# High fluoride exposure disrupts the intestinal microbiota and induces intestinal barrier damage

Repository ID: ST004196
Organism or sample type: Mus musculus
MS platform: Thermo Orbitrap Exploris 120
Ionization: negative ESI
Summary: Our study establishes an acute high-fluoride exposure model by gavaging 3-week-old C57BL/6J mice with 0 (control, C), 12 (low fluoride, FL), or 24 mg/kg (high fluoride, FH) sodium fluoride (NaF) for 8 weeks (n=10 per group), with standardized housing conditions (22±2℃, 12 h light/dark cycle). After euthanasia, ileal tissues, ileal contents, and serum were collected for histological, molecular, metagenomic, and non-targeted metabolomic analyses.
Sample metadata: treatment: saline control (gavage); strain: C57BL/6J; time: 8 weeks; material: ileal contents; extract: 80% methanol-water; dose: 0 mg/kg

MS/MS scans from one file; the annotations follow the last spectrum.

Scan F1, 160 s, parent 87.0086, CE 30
87.009 (100, C3H3O3- (precursor)), 43.019 (6, C2H3O-), 41.003 (1, C2HO-), 59.014 (1, C2H3O2-)
Scan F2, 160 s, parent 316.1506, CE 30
316.151 (100, C13H22N3O6- (precursor)), 298.141 (89, C13H20N3O5-), 223.108 (88, C11H15N2O3-), 254.151 (65, C12H20N3O3-), 187.109 (52, C8H15N2O3-), 126.881 (51), 128.036 (37, C5H6NO3-), 170.870 (34), 74.025 (20, C2H4NO2-), 141.066 (15, C6H9N2O2-)
Scan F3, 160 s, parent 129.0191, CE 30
85.029 (100, C4H5O2-), 129.019 (67, C5H5O4- (precursor)), 44.998 (23, CHO2-), 101.024 (22, C4H5O3-), 73.029 (12, C3H5O2-), 88.040 (9), 111.008 (6, C5H3O3-), 61.988 (5), 117.990 (5), 45.943 (5)
Scan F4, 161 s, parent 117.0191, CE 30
73.029 (100, C3H5O2-), 117.019 (87, C4H5O4- (precursor)), 99.009 (9, C4H3O3-), 71.050 (8), 59.014 (6, C2H3O2-), 74.025 (3), 71.014 (3), 101.095 (2), 55.972 (2), 75.008 (2)
Scan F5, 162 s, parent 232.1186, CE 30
116.035 (100, C4H6NO3-), 74.025 (94, C2H4NO2-), 232.119 (23, C10H18NO5- (precursor)), 175.941 (9), 141.936 (5), 186.933 (5), 72.045 (4), 157.931 (4), 214.108 (4), 144.959 (4)
Scan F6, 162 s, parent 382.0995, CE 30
206.068 (100, C8H8N5O2-), 115.004 (33, C4H3O4-), 134.047 (33, C5H4N5- deprotonated adenine), 382.098 (28, C14H16N5O8- (precursor)), 266.089 (13, C10H12N5O4-), 250.058 (11, C9H8N5O4-), 285.038 (10), 71.014 (5), 103.073 (5), 70.950 (4)
Scan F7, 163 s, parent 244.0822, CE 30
164.071 (100, C9H10NO2-), 74.025 (57, C2H4NO2-), 125.060 (57, C7H9O2-), 130.087 (54, C6H12NO2-), 244.082 (43, C10H14NO6- (precursor)), 200.140 (42), 184.061 (28, C8H10NO4-), 116.035 (26, C4H6NO3-), 143.119 (19), 200.001 (15)
Scan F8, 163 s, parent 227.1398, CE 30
227.140 (100, C11H19N2O3- (precursor)), 183.150 (20, C10H19N2O-), 130.087 (5, C6H12NO2-), 137.899 (4), 183.114 (2, C9H15N2O2-), 113.036 (2, C4H5N2O2-), 180.831 (2), 140.072 (2, C7H10NO2-), 210.077 (1), 181.071 (1)
Scan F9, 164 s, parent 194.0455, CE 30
100.004 (100, C3H2NO3-), 93.034 (46, C6H5O-), 150.055 (16, C8H8NO2-), 158.846 (13), 74.025 (13, C2H4NO2-), 194.046 (11, C9H8NO4- (precursor))
Scan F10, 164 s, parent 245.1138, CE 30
130.087 (100, C6H12NO2-), 227.103 (48, C10H15N2O4-), 210.077 (28, C10H12NO4-), 183.114 (28, C9H15N2O2-), 113.036 (13, C4H5N2O2-), 140.072 (13, C7H10NO2-), 156.103 (13, C8H14NO2-), 116.035 (11, C4H6NO3-), 166.088 (10, C9H12NO2-), 74.024 (5, C2H4NO2-)
Scan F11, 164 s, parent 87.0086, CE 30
87.009 (100, C3H3O3- (precursor)), 43.019 (6, C2H3O-), 41.003 (2, C2HO-), 44.014 (1), 59.014 (1, C2H3O2-)
Scan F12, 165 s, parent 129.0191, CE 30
85.029 (100, C4H5O2-), 129.019 (64, C5H5O4- (precursor)), 44.998 (24, CHO2-), 101.024 (20, C4H5O3-), 88.040 (8), 73.029 (8, C3H5O2-), 59.014 (5, C2H3O2-), 85.981 (5), 87.009 (5, C3H3O3-)

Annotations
F1 (87.0086): Ion formula C3H3O3-; adduct and structure open. (p = 1.00)
F2 (316.1506): C13H22N3O6-; most likely C13H23N3O6 as [M-H]-. No structure assigned.
F3 (129.0191): C5H5O4-; most likely C5H6O4 as [M-H]-. No structure assigned. (p = 0.94).
Structure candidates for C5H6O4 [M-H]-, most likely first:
Citraconic acid, CC(=CC(=O)O)C(=O)O (33%)
2-methyl-3,4-dioxobutanoic acid, CC(C(=O)O)C(=O)C=O (7%)
O=C1CCC(C(=O)O)O1 (4%)
2,5-dioxopentanoic acid, O=CCCC(=O)C(=O)O (4%)
other (52%)
F4 (117.0191): Ion formula C4H5O4-; adduct and structure open.
F5 (232.1186): Ion formula C10H18NO5-; adduct and structure open. Likely class: Carboxylic acids and derivatives.
F6 (382.0995): Level 2: S-N6-succinyladenosine | C14H17N5O8 | [M-H]- | c1nc2c(NC(CC(=O)O)C(=O)O)ncnc2n1C1OC(CO)C(O)C1O. (Nucleosides, nucleotides, and analogues > Purine nucleosides)
F7 (244.0822): Ion formula C10H14NO6-; adduct and structure open. Likely class: Carboxylic acids and derivatives.
F8 (227.1398): Ion formula C11H19N2O3-; adduct and structure open. Likely class: Carboxylic acids and derivatives.
F9 (194.0455): Ion formula C9H8NO4-; adduct and structure open. Likely class: Carboxylic acids and derivatives. (p = 1.00)
F10 (245.1138): C10H17N2O5-; most likely C10H18N2O5 as [M-H]-. No structure assigned. Likely class: Carboxylic acids and derivatives.
Structure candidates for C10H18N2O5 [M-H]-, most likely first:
aspartylleucine, CC(C)CC(NC(=O)C(N)CC(=O)O)C(=O)O (16%)
Asp-Ile, CCC(C)C(NC(=O)C(N)CC(=O)O)C(=O)O (14%)
other (70%)
F11 (87.0086): Ion formula C3H3O3-; adduct and structure open.
F12 (129.0191): C5H5O4-; most likely C5H6O4 as [M-H]-. No structure assigned.
Structure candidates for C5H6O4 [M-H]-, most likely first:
Citraconic acid, CC(=CC(=O)O)C(=O)O (33%)
2-methyl-3,4-dioxobutanoic acid, CC(C(=O)O)C(=O)C=O (7%)
O=C1CCC(C(=O)O)O1 (4%)
2,5-dioxopentanoic acid, O=CCCC(=O)C(=O)O (4%)
other (52%)
